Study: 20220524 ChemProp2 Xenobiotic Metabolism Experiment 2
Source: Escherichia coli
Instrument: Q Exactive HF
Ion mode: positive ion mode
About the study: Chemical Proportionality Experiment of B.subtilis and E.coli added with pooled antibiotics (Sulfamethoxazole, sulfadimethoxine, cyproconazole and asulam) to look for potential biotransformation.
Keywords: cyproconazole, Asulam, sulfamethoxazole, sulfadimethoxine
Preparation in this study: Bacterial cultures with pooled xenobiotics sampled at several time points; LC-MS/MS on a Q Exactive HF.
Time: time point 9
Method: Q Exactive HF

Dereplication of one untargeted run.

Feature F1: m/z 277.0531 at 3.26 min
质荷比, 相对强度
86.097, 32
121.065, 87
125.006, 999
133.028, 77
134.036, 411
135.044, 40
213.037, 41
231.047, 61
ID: Likely formula C14H12O4S ([M+H]+, ion C14H13O4S+). Confidence 0.73.
Fragment ions: 231.047 C13H11O2S+ (loss of CH2O2) | 213.037 C13H9OS+ (loss of CH2O2 + H2O) | 134.036 C8H6O2+• | 133.028 C8H5O2+ | 125.006 C6H5OS+ | 121.065 C8H9O+

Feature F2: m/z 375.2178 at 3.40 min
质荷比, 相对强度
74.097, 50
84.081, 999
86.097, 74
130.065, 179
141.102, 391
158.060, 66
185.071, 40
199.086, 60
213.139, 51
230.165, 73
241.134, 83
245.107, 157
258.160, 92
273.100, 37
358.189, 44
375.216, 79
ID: Likely formula C23H26N4O ([M+H]+, ion C23H27N4O+). Confidence 0.97.
Fragment ions: 375.216 precursor | 258.160 C15H20N3O+ | 245.107 C17H13N2+ | 241.134 C15H17N2O+ | 230.165 C14H20N3+ | 213.139 C14H17N2+ | 199.086 C12H11N2O+ | 158.060 C10H8NO+ | 141.102 C7H13N2O+ | 130.065 C9H8N+ | 86.097 C5H12N+ | 84.081 C5H10N+ | 74.097 C4H12N+
Chance of each structure for C23H26N4O [M+H]+: NCCCCCNC(=O)C(c1c[nH]c2ccccc12)c1c[nH]c2ccccc12 (in silico), p=12% | none of these, p=88%

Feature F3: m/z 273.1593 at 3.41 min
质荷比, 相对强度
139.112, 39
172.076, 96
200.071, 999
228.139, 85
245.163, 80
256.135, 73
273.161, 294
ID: Best ion formula, uncertain: C16H21N2O2+. Confidence 0.71.
Fragment ions: 273.161 precursor | 228.139 C15H18NO+ (loss of CH3NO) | 200.071 C12H10NO2+ (loss of C4H11N) | 172.076 C11H10NO+

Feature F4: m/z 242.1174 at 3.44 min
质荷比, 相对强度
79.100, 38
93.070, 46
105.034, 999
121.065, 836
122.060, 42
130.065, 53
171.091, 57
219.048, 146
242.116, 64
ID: Composition C15H16NO2+; not identified further. Confidence 1.00.
Fragment ions: 242.116 precursor | 130.065 C9H8N+ | 122.060 C7H8NO+ | 121.065 C8H9O+ | 105.034 C7H5O+ | 93.070 C7H9+

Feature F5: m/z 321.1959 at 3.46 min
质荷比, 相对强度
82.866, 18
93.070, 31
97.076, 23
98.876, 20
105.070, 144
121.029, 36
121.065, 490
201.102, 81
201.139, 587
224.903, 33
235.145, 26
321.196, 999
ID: Composition C21H25N2O+; not identified further. Confidence 0.99.
Fragment ions: 321.196 precursor | 201.139 C13H17N2+ | 201.102 C12H13N2O+ | 121.065 C8H9O+ | 105.070 C8H9+ | 93.070 C7H9+

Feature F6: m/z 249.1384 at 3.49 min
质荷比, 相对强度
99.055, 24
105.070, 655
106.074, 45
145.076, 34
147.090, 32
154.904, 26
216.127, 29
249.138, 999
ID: Composition C17H17N2+; not identified further. Confidence 1.00.
Fragment ions: 249.138 precursor | 145.076 C9H9N2+ | 105.070 C8H9+

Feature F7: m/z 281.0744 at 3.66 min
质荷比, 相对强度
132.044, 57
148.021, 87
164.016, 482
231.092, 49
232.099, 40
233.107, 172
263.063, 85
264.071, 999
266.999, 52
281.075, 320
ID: Likely formula C16H12N2OS ([M+H]+, ion C16H13N2OS+). Confidence 0.98.
Fragment ions: 281.075 precursor | 264.071 C16H12N2S+• | 263.063 C16H11N2S+ (loss of H2O) | 233.107 C16H13N2+ (loss of OS) | 231.092 C16H11N2+ (loss of H2OS) | 164.016 C8H6NOS+ | 148.021 C8H6NS+ | 132.044 C8H6NO+
Chance of each structure for C16H12N2OS [M+H]+: 3-(1H-indol-3-ylsulfinyl)-1H-indole, O=S(c1c[nH]c2ccccc12)c1c[nH]c2ccccc12, p=34% | 2-(1H-indol-2-ylsulfinyl)-1H-indole, O=S(c1cc2ccccc2[nH]1)c1cc2ccccc2[nH]1, p=10% | none of these, p=56%

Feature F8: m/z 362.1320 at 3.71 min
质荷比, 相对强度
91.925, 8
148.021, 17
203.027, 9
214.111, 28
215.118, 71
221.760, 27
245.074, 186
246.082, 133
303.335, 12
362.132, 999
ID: Level 4: C21H19N3OS | [M+H]+.
Fragment ions: 362.132 precursor | 246.082 C13H14N2OS+• | 245.074 C13H13N2OS+ | 215.118 C13H15N2O+ | 214.111 C13H14N2O+• | 203.027 C10H7N2OS+ | 148.021 C8H6NS+

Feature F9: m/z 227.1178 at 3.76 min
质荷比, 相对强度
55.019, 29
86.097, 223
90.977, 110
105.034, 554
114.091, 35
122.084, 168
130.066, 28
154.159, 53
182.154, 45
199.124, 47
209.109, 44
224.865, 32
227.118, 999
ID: Composition C14H15N2O+; not identified further. Confidence 0.99.
Fragment ions: 227.118 precursor | 199.124 C13H15N2+ (loss of CO) | 130.066 C9H8N+ (loss of C5H7NO) | 122.084 C7H10N2+• | 105.034 C7H5O+ | 55.019 C3H3O+

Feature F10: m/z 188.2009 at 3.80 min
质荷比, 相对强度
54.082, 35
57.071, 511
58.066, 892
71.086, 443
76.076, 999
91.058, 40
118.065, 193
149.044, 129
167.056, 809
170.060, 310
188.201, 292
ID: Likely formula C11H25NO ([M+H]+, ion C11H26NO+). Confidence 0.99.
Fragment ions: 188.201 precursor | 76.076 C3H10NO+ | 71.086 C5H11+ | 58.066 C3H8N+ | 57.071 C4H9+
Chance of each structure for C11H25NO [M+H]+: CCCCC(CC)COCCCN, p=26% | 3-(octan-3-ylamino)propan-1-ol, CCCCCC(CC)NCCCO, p=12% | CCCCCC(CC)NCC(C)O (in silico), p=9% | none of these, p=53%

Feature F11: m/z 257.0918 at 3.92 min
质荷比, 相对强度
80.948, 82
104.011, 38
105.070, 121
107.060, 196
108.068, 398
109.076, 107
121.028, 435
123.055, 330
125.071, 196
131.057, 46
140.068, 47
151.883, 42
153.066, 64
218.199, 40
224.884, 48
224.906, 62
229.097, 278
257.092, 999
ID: Composition C14H13N2O3+; not identified further. Confidence 0.99.
Fragment ions: 257.092 precursor | 229.097 C13H13N2O2+ (loss of CO) | 153.066 C7H9N2O2+ | 125.071 C6H9N2O+ | 123.055 C6H7N2O+ | 121.028 C7H5O2+ | 109.076 C6H9N2+ | 108.068 C6H8N2+• | 107.060 C6H7N2+ | 105.070 C8H9+

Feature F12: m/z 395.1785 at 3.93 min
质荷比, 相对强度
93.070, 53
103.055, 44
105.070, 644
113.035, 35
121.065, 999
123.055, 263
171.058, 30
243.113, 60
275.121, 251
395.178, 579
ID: Composition C23H27N2O2S+; not identified further. Confidence 0.98.
Fragment ions: 395.178 precursor | 275.121 C15H19N2OS+ | 243.113 C14H15N2O2+ | 123.055 C6H7N2O+ | 121.065 C8H9O+ | 105.070 C8H9+ | 103.055 C8H7+ | 93.070 C7H9+

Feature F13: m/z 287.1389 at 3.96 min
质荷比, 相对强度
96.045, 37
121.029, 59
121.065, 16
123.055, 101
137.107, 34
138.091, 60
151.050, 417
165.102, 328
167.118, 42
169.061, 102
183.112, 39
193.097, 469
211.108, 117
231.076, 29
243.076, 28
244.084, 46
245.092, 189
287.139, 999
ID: Likely formula C16H18N2O3 ([M+H]+, ion C16H19N2O3+). Confidence 0.98.
Fragment ions: 287.139 precursor | 245.092 C13H13N2O3+ (loss of C3H6) | 243.076 C13H11N2O3+ (loss of C3H8) | 231.076 C12H11N2O3+ (loss of C4H8) | 211.108 C10H15N2O3+ (loss of C6H4) | 193.097 C10H13N2O2+ (loss of C6H6O) | 183.112 C9H15N2O2+ | 169.061 C7H9N2O3+ | 167.118 C9H15N2O+ | 165.102 C9H13N2O+ | 151.050 C7H7N2O2+ | 138.091 C8H12NO+ | 137.107 C8H13N2+ | 123.055 C6H7N2O+ | 121.029 C7H5O2+ | 96.045 C5H6NO+

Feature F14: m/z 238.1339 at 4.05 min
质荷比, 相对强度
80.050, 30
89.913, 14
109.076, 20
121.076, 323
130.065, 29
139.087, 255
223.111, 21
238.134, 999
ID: Likely formula C15H15N3 ([M+H]+, ion C15H16N3+). Class: Indoles and derivatives. Confidence 1.00.
Fragment ions: 238.134 precursor | 130.065 C9H8N+ | 121.076 C7H9N2+ | 109.076 C6H9N2+ | 80.050 C5H6N+
Chance of each structure for C15H15N3 [M+H]+: Cc1cnc(Cc2c[nH]c3ccccc23)c(C)n1 (in silico), p=8% | Cc1cnc(C)c(Cc2c[nH]c3ccccc23)n1 (in silico), p=7% | none of these, p=85%

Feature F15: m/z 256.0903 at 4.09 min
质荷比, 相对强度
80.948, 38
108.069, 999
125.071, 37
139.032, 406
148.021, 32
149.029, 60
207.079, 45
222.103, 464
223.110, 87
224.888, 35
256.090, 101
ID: Likely formula C14H13N3S ([M+H]+, ion C14H14N3S+). Class: Indoles and derivatives. Confidence 0.97.
Fragment ions: 256.090 precursor | 222.103 C14H12N3+ (loss of H2S) | 139.032 C6H7N2S+ | 108.069 C6H8N2+•

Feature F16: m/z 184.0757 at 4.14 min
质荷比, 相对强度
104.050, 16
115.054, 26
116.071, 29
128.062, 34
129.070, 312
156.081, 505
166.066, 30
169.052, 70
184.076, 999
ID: Composition C12H10NO+; not identified further. Confidence 1.00.
Fragment ions: 184.076 precursor | 169.052 C11H7NO+• | 166.066 C12H8N+ (loss of H2O) | 156.081 C11H10N+ (loss of CO) | 129.070 C10H9+ (loss of C2HNO) | 115.054 C9H7+ (loss of C3H3NO)

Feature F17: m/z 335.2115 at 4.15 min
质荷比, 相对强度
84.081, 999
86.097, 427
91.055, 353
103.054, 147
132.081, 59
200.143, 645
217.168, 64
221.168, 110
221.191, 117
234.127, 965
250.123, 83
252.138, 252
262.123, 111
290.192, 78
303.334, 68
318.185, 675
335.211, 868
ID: Best ion formula, uncertain: C22H27N2O+. Confidence 0.80.
Fragment ions: 335.211 precursor | 318.185 C22H24NO+ (loss of NH3) | 262.123 C18H16NO+ (loss of C4H11N) | 252.138 C17H18NO+ (loss of C5H9N) | 250.123 C17H16NO+ (loss of C5H11N) | 234.127 C17H16N+ | 200.143 C14H18N+ | 132.081 C9H10N+ | 103.054 C8H7+ | 91.055 C7H7+ | 86.097 C5H12N+ | 84.081 C5H10N+
Chance of each structure for C22H26N2O [M+H]+: N-[2-(2-benzyl-1H-indol-3-yl)ethyl]pentanamide, CCCCC(=O)NCCc1c(Cc2ccccc2)[nH]c2ccccc12, p=34% | none of these, p=66%

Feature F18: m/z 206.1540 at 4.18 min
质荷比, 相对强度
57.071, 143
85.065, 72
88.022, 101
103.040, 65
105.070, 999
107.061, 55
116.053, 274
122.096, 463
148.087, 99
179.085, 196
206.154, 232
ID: Likely formula C13H19NO ([M+H]+, ion C13H20NO+). Class: Fatty Acyls. Confidence 0.94.
Fragment ions: 206.154 precursor | 122.096 C8H12N+ (loss of C5H8O) | 105.070 C8H9+ | 85.065 C5H9O+ | 57.071 C4H9+
Chance of each structure for C13H19NO [M+H]+: N-(2-phenylethyl)pentanamide, CCCCC(=O)NCCc1ccccc1, p=19% | 3-methyl-n-(2-phenylethyl)butanamide, CC(C)CC(=O)NCCc1ccccc1, p=19% | 2-Methylbutyric acid 2-phenylethylamide, CCC(C)C(=O)NCCc1ccccc1, p=3% | none of these, p=59%

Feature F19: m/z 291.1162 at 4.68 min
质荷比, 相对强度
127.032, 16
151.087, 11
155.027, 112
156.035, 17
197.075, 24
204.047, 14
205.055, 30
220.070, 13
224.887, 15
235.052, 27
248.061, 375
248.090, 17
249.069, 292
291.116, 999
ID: Composition C15H19N2O2S+; not identified further. Confidence 0.98.
Fragment ions: 291.116 precursor | 249.069 C12H13N2O2S+ (loss of C3H6) | 248.061 C12H12N2O2S+• | 197.075 C9H13N2OS+ (loss of C6H6O) | 155.027 C6H7N2OS+ | 127.032 C5H7N2S+

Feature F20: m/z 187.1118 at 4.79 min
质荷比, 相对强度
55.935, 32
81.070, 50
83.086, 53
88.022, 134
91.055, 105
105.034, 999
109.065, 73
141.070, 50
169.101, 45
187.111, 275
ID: Composition C13H15O+; not identified further. Confidence 0.99.
Fragment ions: 187.111 precursor | 169.101 C13H13+ (loss of H2O) | 141.070 C11H9+ (loss of C2H6O) | 109.065 C7H9O+ (loss of C6H6) | 105.034 C7H5O+ (loss of C6H10) | 91.055 C7H7+ (loss of C6H8O) | 83.086 C6H11+ | 81.070 C6H9+

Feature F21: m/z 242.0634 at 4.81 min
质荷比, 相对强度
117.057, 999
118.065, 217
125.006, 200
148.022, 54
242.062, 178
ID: Likely formula C14H11NOS ([M+H]+, ion C14H12NOS+). Confidence 0.99.
Fragment ions: 242.062 precursor | 148.022 C8H6NS+ (loss of C6H6O) | 125.006 C6H5OS+ | 118.065 C8H8N+ | 117.057 C8H7N+•
Chance of each structure for C14H11NOS [M+H]+: 4-(1H-indol-3-yl-sulfanyl)phenol, Oc1ccc(Sc2c[nH]c3ccccc23)cc1, p=21% | Oc1ccccc1Sc1c[nH]c2ccccc12 (in silico), p=15% | none of these, p=64%

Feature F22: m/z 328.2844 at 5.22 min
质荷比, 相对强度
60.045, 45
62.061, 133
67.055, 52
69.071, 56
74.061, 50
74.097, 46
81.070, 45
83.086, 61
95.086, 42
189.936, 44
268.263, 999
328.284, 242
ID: Composition C19H38NO3+; not identified further. Confidence 0.98.
Fragment ions: 328.284 precursor | 268.263 C17H34NO+ (loss of C2H4O2) | 95.086 C7H11+ | 83.086 C6H11+ | 81.070 C6H9+ | 74.097 C4H12N+ | 74.061 C3H8NO+ | 69.071 C5H9+ | 67.055 C5H7+ | 62.061 C2H8NO+ | 60.045 C2H6NO+

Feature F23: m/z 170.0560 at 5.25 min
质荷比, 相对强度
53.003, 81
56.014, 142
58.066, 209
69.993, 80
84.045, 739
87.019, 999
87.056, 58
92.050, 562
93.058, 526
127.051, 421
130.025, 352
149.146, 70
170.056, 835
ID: Likely formula C6H7N3O3 ([M+H]+, ion C6H8N3O3+). Confidence 0.86.
Fragment ions: 170.056 precursor | 130.025 C3H4N3O3+ (loss of C3H4) | 127.051 C5H7N2O2+ (loss of HNCO) | 87.019 C2H3N2O2+ (loss of C4H5NO) | 84.045 C4H6NO+ (loss of C2H2N2O2) | 69.993 C2NO2+ | 58.066 C3H8N+ | 56.014 C2H2NO+ | 53.003 C3HO+
Chance of each structure for C6H7N3O3 [M+H]+: 6-prop-2-enoxy-1H-1,3,5-triazine-2,4-dione, C=CCOc1nc(=O)[nH]c(=O)[nH]1, p=12% | 1-prop-2-enyl-1,3,5-triazinane-2,4,6-trione, C=CCn1c(=O)[nH]c(=O)[nH]c1=O, p=12% | none of these, p=76%

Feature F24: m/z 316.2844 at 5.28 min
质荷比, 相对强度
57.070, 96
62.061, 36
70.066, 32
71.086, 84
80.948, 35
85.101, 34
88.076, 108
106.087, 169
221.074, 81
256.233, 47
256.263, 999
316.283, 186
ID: Composition C18H38NO3+; not identified further. Confidence 1.00.
Fragment ions: 316.283 precursor | 256.263 C16H34NO+ (loss of C2H4O2) | 106.087 C4H12NO2+ | 88.076 C4H10NO+ | 71.086 C5H11+ | 57.070 C4H9+

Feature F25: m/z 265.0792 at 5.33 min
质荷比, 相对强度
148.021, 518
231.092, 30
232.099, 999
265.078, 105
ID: Likely formula C16H12N2S ([M+H]+, ion C16H13N2S+). Confidence 0.97.
Fragment ions: 265.078 precursor | 232.099 C16H12N2+• | 148.021 C8H6NS+
Chance of each structure for C16H12N2S [M+H]+: 2-(1H-indol-2-ylsulfanyl)-1H-indole, c1ccc2[nH]c(Sc3cc4ccccc4[nH]3)cc2c1, p=18% | 3-(1H-indol-3-ylsulfanyl)-1H-indole, c1ccc2c(Sc3c[nH]c4ccccc34)c[nH]c2c1, p=7% | 5-(1H-indol-5-ylsulfanyl)-1H-indole, c1cc2cc(Sc3ccc4[nH]ccc4c3)ccc2[nH]1, p=4% | c1ccc2c(c1)NC1c3[nH]c4ccccc4c3SC21, p=4% | 4-(1H-indol-4-ylsulfanyl)-1H-indole, c1cc(Sc2cccc3[nH]ccc23)c2cc[nH]c2c1, p=3% | none of these, p=64%

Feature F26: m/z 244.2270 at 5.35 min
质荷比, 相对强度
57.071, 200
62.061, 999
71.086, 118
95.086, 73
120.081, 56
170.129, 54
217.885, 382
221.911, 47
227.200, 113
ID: Level 3: NAE 12:0 | C14H29NO2 | [M+H]+.
Fragment ions: 227.200 C14H27O2+ (loss of NH3) | 95.086 C7H11+ | 71.086 C5H11+ | 62.061 C2H8NO+ | 57.071 C4H9+

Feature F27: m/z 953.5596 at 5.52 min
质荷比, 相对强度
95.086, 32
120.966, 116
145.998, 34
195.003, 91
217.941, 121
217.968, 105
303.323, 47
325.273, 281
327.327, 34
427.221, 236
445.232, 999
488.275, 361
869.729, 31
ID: Composition C44H88N2NaO14P2+; not identified further. Confidence 0.90.
Fragment ions: 488.275 C22H44NNaO7P+

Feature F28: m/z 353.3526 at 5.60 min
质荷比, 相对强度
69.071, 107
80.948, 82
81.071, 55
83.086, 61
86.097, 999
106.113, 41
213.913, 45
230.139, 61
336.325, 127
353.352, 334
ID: Likely formula C22H44N2O ([M+H]+, ion C22H45N2O+). Confidence 0.93.
Fragment ions: 353.352 precursor | 86.097 C5H12N+ | 83.086 C6H11+ | 81.071 C6H9+ | 69.071 C5H9+

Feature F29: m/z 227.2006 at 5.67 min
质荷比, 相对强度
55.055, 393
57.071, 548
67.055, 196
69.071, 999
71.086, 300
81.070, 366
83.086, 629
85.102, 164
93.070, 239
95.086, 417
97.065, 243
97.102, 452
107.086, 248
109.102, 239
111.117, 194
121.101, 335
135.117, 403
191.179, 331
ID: Composition C14H27O2+; not identified further. Confidence 1.00.
Fragment ions: 191.179 C14H23+ (loss of 2 H2O) | 121.101 C9H13+ | 111.117 C8H15+ | 109.102 C8H13+ | 107.086 C8H11+ | 97.102 C7H13+ | 97.065 C6H9O+ | 95.086 C7H11+ | 93.070 C7H9+ | 85.102 C6H13+ | 83.086 C6H11+ | 81.070 C6H9+ | 71.086 C5H11+ | 69.071 C5H9+ | 67.055 C5H7+ | 57.071 C4H9+ | 55.055 C4H7+
